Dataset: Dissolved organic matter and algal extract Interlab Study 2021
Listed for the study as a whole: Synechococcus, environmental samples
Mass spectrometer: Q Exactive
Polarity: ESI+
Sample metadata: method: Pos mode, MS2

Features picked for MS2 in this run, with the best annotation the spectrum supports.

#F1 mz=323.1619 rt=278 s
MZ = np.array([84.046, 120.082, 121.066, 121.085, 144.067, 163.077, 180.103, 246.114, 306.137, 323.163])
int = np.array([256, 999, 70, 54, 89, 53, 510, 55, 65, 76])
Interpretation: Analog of 3-hydroxypentanoyl phenylalanine (CCC(O)CC(=O)NC(Cc1ccccc1)C(=O)O); mass difference +57.0215, +C2H3NO. Formula C16H22N2O5, [M+H]+. The scaffold is a hypothesis.
Peak assignments: 120.082 C8H10N+ | 121.066 C8H9O+ | 144.067 C6H10NO3+ | 163.077 C10H11O2+ | 180.103 C10H14NO2+ | 323.163 precursor

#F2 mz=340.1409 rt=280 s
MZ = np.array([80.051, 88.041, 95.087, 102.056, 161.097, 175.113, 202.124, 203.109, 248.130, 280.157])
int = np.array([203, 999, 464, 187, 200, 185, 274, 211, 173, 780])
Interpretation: Composition C16H22NO7+; not identified further. Estimated probability 0.99.
Peak assignments: 80.051 C5H6N+ | 88.041 C3H6NO2+ | 95.087 C7H11+ | 102.056 C4H8NO2+ | 161.097 C11H13O+ | 175.113 C12H15O+ | 202.124 C13H16NO+ | 203.109 C13H15O2+ | 248.130 C14H18NO3+ (loss of C2H4O4)

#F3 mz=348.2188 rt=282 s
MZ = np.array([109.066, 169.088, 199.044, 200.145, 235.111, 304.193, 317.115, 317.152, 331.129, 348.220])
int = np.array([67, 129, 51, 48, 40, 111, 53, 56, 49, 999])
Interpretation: Composition C20H30NO4+; not identified further. Estimated probability 0.96.
Peak assignments: 109.066 C7H9O+ | 169.088 C9H13O3+ | 200.145 C14H18N+ | 304.193 C18H26NO3+ (loss of C2H4O) | 348.220 precursor

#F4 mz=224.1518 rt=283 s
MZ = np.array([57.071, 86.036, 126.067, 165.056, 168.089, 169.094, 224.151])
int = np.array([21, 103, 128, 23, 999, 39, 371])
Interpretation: C10H18N5O+; most likely C10H17N5O as [M+H]+. No structure assigned. Likely class: Triazines. Estimated probability 1.00.
Peak assignments: 126.067 C5H8N3O+ (loss of C5H10N2) | 168.089 C6H10N5O+ (loss of C4H8) | 224.151 precursor
Ranked candidates for C10H17N5O [M+H]+: CC(C)(C)Nc1nc(NC2CC2)nc(=O)[nH]1 (0.49) | C=CCOc1nc(N)nc(NC(C)(C)C)n1 (in silico) (0.04) | not listed (0.47)

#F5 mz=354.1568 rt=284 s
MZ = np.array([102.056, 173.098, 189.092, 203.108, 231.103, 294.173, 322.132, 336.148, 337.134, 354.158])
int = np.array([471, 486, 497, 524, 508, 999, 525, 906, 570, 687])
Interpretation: Composition C17H24NO7+; not identified further. Estimated probability 1.00.
Peak assignments: 173.098 C12H13O+ | 189.092 C12H13O2+ | 203.108 C13H15O2+ | 231.103 C14H15O3+ | 322.132 C16H20NO6+ (loss of CH4O) | 336.148 C17H22NO6+ (loss of H2O) | 354.158 precursor

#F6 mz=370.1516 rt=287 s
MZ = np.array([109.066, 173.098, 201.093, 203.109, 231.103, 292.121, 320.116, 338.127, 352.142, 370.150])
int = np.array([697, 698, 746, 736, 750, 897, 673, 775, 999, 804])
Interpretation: Tentative composition C17H24NO8+. Estimated probability 0.56.
Peak assignments: 109.066 C7H9O+ | 173.098 C12H13O+ | 201.093 C13H13O2+ | 203.109 C13H15O2+ | 231.103 C14H15O3+ | 292.121 C15H18NO5+ (loss of C2H6O3) | 320.116 C16H18NO6+ (loss of CH6O2) | 338.127 C16H20NO7+ (loss of CH4O) | 352.142 C17H22NO7+ (loss of H2O) | 370.150 precursor

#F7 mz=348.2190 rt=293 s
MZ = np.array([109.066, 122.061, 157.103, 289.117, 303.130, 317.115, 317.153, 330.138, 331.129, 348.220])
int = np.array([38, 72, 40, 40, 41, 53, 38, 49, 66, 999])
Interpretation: Composition C20H30NO4+; not identified further. Estimated probability 0.98.
Peak assignments: 109.066 C7H9O+ | 157.103 C12H13+ | 348.220 precursor

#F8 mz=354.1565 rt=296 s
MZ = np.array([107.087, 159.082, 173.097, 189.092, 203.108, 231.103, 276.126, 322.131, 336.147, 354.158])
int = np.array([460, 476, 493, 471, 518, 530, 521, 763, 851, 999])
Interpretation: Composition C17H24NO7+; not identified further. Estimated probability 1.00.
Peak assignments: 107.087 C8H11+ | 159.082 C11H11O+ | 173.097 C12H13O+ | 189.092 C12H13O2+ | 203.108 C13H15O2+ | 231.103 C14H15O3+ | 276.126 C15H18NO4+ (loss of C2H6O3) | 322.131 C16H20NO6+ (loss of CH4O) | 336.147 C17H22NO6+ (loss of H2O) | 354.158 precursor

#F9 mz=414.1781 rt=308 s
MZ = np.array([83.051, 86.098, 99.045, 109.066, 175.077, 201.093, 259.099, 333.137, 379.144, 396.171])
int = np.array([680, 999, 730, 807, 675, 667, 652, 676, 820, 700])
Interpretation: Composition C19H28NO9+; not identified further. Estimated probability 1.00.
Peak assignments: 83.051 C5H7O+ | 99.045 C5H7O2+ | 109.066 C7H9O+ | 175.077 C11H11O2+ | 201.093 C13H13O2+ | 333.137 C18H21O6+ (loss of CH7NO3)

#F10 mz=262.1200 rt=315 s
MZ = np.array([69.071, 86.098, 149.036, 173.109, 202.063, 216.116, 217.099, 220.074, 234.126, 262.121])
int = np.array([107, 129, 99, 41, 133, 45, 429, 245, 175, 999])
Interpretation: Level 2: Imazapyr | C13H15N3O3 | [M+H]+ | CC(C)C1(C)N=C(c2ncccc2C(=O)O)NC1=O Stereochemistry is not determined.
Peak assignments: 69.071 C5H9+ | 86.098 C5H12N+ | 149.036 C7H5N2O2+ | 173.109 C11H13N2+ (loss of C2H3NO3) | 202.063 C10H8N3O2+ (loss of C3H8O) | 217.099 C12H13N2O2+ (loss of CH3NO) | 220.074 C10H10N3O3+ (loss of C3H6) | 234.126 C12H16N3O2+ (loss of CO) | 262.121 precursor

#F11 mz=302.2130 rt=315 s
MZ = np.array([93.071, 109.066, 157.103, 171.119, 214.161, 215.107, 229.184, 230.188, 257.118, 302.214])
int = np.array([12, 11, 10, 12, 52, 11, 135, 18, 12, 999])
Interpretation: Composition C19H28NO2+; not identified further. Estimated probability 0.93.
Peak assignments: 93.071 C7H9+ | 109.066 C7H9O+ | 157.103 C12H13+ | 171.119 C13H15+ | 214.161 C15H20N+ (loss of C4H8O2) | 229.184 C16H23N+• | 302.214 precursor

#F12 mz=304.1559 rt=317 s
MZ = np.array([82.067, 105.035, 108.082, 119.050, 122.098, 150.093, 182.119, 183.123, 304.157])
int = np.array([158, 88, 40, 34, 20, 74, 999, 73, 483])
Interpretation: [M+H]+ of Cocaine (C17H21NO4); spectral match. COC(=O)C1C(OC(=O)c2ccccc2)CC2CCC1N2C.
Peak assignments: 82.067 C5H8N+ | 105.035 C7H5O+ benzoyl | 108.082 C7H10N+ | 119.050 C8H7O+ | 122.098 C8H12N+ | 150.093 C9H12NO+ | 182.119 C10H16NO2+ from *C1CC2CCC(C1C(=O)OC)N2C | 304.157 precursor

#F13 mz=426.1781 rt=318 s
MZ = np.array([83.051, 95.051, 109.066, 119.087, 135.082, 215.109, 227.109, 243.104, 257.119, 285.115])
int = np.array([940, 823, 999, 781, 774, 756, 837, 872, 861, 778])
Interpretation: C20H28NO9+; most likely C20H24O9 as [M+NH4]+. No structure assigned. Estimated probability 0.97.
Peak assignments: 83.051 C5H7O+ | 95.051 C6H7O+ | 109.066 C7H9O+ | 119.087 C9H11+ | 215.109 C14H15O2+ | 227.109 C15H15O2+ | 243.104 C15H15O3+ | 257.119 C16H17O3+ | 285.115 C17H17O4+

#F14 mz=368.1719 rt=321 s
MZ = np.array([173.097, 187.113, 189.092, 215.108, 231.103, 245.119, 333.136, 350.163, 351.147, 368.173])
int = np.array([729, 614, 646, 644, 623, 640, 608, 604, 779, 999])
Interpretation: Composition C18H26NO7+; not identified further. Estimated probability 1.00.
Peak assignments: 173.097 C12H13O+ | 187.113 C13H15O+ | 189.092 C12H13O2+ | 215.108 C14H15O2+ | 231.103 C14H15O3+ | 245.119 C15H17O3+ | 333.136 C18H21O6+ (loss of H2O + NH3) | 350.163 C18H24NO6+ (loss of H2O) | 351.147 C18H23O7+ (loss of NH3) | 368.173 precursor

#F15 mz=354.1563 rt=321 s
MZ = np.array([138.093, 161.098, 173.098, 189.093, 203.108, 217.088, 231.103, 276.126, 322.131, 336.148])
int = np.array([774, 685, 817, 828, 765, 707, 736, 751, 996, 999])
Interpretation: Composition C17H24NO7+; not identified further. Estimated probability 0.99.
Peak assignments: 161.098 C11H13O+ | 173.098 C12H13O+ | 189.093 C12H13O2+ | 203.108 C13H15O2+ | 217.088 C13H13O3+ | 231.103 C14H15O3+ | 276.126 C15H18NO4+ (loss of C2H6O3) | 322.131 C16H20NO6+ (loss of CH4O) | 336.148 C17H22NO6+ (loss of H2O)

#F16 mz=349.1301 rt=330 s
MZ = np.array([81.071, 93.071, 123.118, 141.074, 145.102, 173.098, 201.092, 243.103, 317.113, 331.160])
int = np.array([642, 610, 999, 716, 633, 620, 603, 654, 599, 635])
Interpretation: Composition C18H21O7+; not identified further. Estimated probability 0.97.
Peak assignments: 81.071 C6H9+ | 93.071 C7H9+ | 123.118 C9H15+ | 173.098 C12H13O+ | 201.092 C13H13O2+

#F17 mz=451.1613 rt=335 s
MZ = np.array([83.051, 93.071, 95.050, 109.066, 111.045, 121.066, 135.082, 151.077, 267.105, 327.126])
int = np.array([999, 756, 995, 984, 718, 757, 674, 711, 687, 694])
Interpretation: C22H27O10+; most likely C22H26O10 as [M+H]+. No structure assigned. Estimated probability 0.93.
Peak assignments: 83.051 C5H7O+ | 93.071 C7H9+ | 95.050 C6H7O+ | 109.066 C7H9O+ | 111.045 C6H7O2+ | 121.066 C8H9O+ | 151.077 C9H11O2+ | 267.105 C17H15O3+ | 327.126 C19H19O5+

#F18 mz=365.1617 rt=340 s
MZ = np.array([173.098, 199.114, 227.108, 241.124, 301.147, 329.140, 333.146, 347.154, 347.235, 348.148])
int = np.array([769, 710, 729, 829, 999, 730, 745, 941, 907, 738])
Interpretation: C19H25O7+; most likely C19H24O7 as [M+H]+. No structure assigned. Estimated probability 0.91.
Peak assignments: 173.098 C12H13O+ | 199.114 C14H15O+ | 227.108 C15H15O2+ | 241.124 C16H17O2+ | 301.147 C18H21O4+ (loss of CH2O2 + H2O) | 329.140 C19H21O5+ (loss of 2 H2O)

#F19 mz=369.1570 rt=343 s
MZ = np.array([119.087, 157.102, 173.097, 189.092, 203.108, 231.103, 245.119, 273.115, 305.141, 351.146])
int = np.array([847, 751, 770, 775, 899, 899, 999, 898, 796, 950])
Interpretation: C18H25O8+; most likely C18H24O8 as [M+H]+. No structure assigned. Estimated probability 0.95.
Peak assignments: 119.087 C9H11+ | 157.102 C12H13+ | 173.097 C12H13O+ | 189.092 C12H13O2+ | 203.108 C13H15O2+ | 231.103 C14H15O3+ | 245.119 C15H17O3+ | 273.115 C16H17O4+ (loss of C2H8O4) | 305.141 C17H21O5+ (loss of CH2O2 + H2O)

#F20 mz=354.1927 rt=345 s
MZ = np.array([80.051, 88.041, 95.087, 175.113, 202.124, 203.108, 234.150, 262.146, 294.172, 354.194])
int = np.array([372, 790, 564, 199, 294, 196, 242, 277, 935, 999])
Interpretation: C18H28NO6+; most likely C18H27NO6 as [M+H]+. No structure assigned. Estimated probability 0.97.
Peak assignments: 80.051 C5H6N+ | 88.041 C3H6NO2+ | 95.087 C7H11+ | 175.113 C12H15O+ | 202.124 C13H16NO+ | 203.108 C13H15O2+ | 234.150 C14H20NO2+ | 262.146 C15H20NO3+ (loss of C3H8O3) | 294.172 C16H24NO4+ (loss of C2H4O2) | 354.194 precursor
Ranked candidates for C18H27NO6 [M+H]+: COC(=O)CC1C(C(C)=CC=CC(C)C(=O)OC)CNC1C(=O)OC (in silico) (0.14) | not listed (0.86)

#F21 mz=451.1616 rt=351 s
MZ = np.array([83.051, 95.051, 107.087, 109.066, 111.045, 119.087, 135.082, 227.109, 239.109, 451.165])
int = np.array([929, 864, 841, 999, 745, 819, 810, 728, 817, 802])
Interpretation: C22H27O10+; most likely C22H26O10 as [M+H]+. No structure assigned. Estimated probability 0.92.
Peak assignments: 83.051 C5H7O+ | 95.051 C6H7O+ | 107.087 C8H11+ | 109.066 C7H9O+ | 111.045 C6H7O2+ | 119.087 C9H11+ | 227.109 C15H15O2+ | 239.109 C16H15O2+ | 451.165 precursor

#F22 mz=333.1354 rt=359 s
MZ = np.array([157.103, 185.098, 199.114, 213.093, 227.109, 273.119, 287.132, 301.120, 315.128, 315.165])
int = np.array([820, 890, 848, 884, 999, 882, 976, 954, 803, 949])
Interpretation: Composition C18H21O6+; not identified further. Estimated probability 1.00.
Peak assignments: 157.103 C12H13+ | 185.098 C13H13O+ | 199.114 C14H15O+ | 213.093 C14H13O2+ | 227.109 C15H15O2+

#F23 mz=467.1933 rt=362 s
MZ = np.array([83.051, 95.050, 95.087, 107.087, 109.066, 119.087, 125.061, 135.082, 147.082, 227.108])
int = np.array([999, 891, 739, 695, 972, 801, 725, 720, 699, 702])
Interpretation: Composition C23H31O10+; not identified further. Estimated probability 0.99.
Peak assignments: 83.051 C5H7O+ | 95.050 C6H7O+ | 95.087 C7H11+ | 107.087 C8H11+ | 109.066 C7H9O+ | 119.087 C9H11+ | 125.061 C7H9O2+ | 147.082 C10H11O+ | 227.108 C15H15O2+

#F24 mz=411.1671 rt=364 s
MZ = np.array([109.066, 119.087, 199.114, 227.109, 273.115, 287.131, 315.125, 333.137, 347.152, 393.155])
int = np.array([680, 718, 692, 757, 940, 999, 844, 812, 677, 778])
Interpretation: C20H27O9+; most likely C20H26O9 as [M+H]+. No structure assigned. Estimated probability 0.89.
Peak assignments: 109.066 C7H9O+ | 119.087 C9H11+ | 199.114 C14H15O+ | 227.109 C15H15O2+ | 273.115 C16H17O4+ | 287.131 C17H19O4+ | 315.125 C18H19O5+ (loss of C2H8O4) | 333.137 C18H21O6+ (loss of C2H6O3) | 347.152 C19H23O6+ (loss of CH2O2 + H2O)

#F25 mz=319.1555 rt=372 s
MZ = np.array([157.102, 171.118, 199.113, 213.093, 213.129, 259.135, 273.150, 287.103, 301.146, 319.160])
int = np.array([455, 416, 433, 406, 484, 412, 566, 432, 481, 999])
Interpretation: Composition C18H23O5+; not identified further. Estimated probability 1.00.
Peak assignments: 157.102 C12H13+ | 171.118 C13H15+ | 199.113 C14H15O+ | 213.093 C14H13O2+ | 213.129 C15H17O+ | 259.135 C16H19O3+ (loss of C2H4O2) | 273.150 C17H21O3+ (loss of CH2O2) | 301.146 C18H21O4+ (loss of H2O) | 319.160 precursor

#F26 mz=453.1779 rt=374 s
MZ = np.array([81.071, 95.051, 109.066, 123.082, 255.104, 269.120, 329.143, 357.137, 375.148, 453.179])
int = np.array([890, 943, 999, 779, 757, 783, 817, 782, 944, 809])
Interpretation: C22H29O10+; most likely C22H28O10 as [M+H]+. No structure assigned. Estimated probability 0.94.
Peak assignments: 81.071 C6H9+ | 95.051 C6H7O+ | 109.066 C7H9O+ | 255.104 C16H15O3+ | 269.120 C17H17O3+ | 357.137 C20H21O6+ (loss of C2H8O4) | 375.148 C20H23O7+ (loss of C2H6O3) | 453.179 precursor

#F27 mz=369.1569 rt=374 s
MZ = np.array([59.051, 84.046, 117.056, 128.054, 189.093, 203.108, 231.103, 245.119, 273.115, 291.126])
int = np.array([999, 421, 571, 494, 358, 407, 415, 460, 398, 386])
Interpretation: C18H25O8+; most likely C18H24O8 as [M+H]+. No structure assigned. Estimated probability 0.92.
Peak assignments: 59.051 C3H7O+ | 117.056 C5H9O3+ | 189.093 C12H13O2+ | 203.108 C13H15O2+ | 231.103 C14H15O3+ | 245.119 C15H17O3+ | 273.115 C16H17O4+ (loss of C2H8O4) | 291.126 C16H19O5+ (loss of C2H6O3)

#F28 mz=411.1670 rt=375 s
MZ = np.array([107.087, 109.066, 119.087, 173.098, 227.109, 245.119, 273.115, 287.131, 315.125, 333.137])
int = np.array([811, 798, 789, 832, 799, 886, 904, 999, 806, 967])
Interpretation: C20H27O9+; most likely C20H26O9 as [M+H]+. No structure assigned. Estimated probability 0.95.
Peak assignments: 107.087 C8H11+ | 109.066 C7H9O+ | 119.087 C9H11+ | 173.098 C12H13O+ | 227.109 C15H15O2+ | 245.119 C15H17O3+ | 273.115 C16H17O4+ | 287.131 C17H19O4+ | 315.125 C18H19O5+ (loss of C2H8O4) | 333.137 C18H21O6+ (loss of C2H6O3)

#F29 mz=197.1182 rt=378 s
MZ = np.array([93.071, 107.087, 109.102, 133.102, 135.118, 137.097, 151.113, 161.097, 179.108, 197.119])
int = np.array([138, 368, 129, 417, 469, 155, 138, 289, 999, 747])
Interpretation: Level 2: Loliolide | C11H16O3 | [M+H]+ | CC1(C)CC(O)CC2(C)OC(=O)C=C12 No standard was run, so an isomer is possible.
Peak assignments: 93.071 C7H9+ | 107.087 C8H11+ (loss of C3H6O3) | 109.102 C8H13+ (loss of C3H4O3) | 135.118 C10H15+ (loss of CH2O3) | 137.097 C9H13O+ (loss of C2H4O2) | 151.113 C10H15O+ (loss of CH2O2) | 161.097 C11H13O+ (loss of 2 H2O) | 179.108 C11H15O2+ (loss of H2O) | 197.119 precursor

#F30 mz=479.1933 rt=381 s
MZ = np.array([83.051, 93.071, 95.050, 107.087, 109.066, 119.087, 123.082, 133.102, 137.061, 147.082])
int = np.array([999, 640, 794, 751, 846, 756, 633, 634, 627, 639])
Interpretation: C24H31O10+; most likely C24H30O10 as [M+H]+. No structure assigned. Estimated probability 0.90.
Peak assignments: 83.051 C5H7O+ | 93.071 C7H9+ | 95.050 C6H7O+ | 107.087 C8H11+ | 109.066 C7H9O+ | 119.087 C9H11+ | 137.061 C8H9O2+ | 147.082 C10H11O+
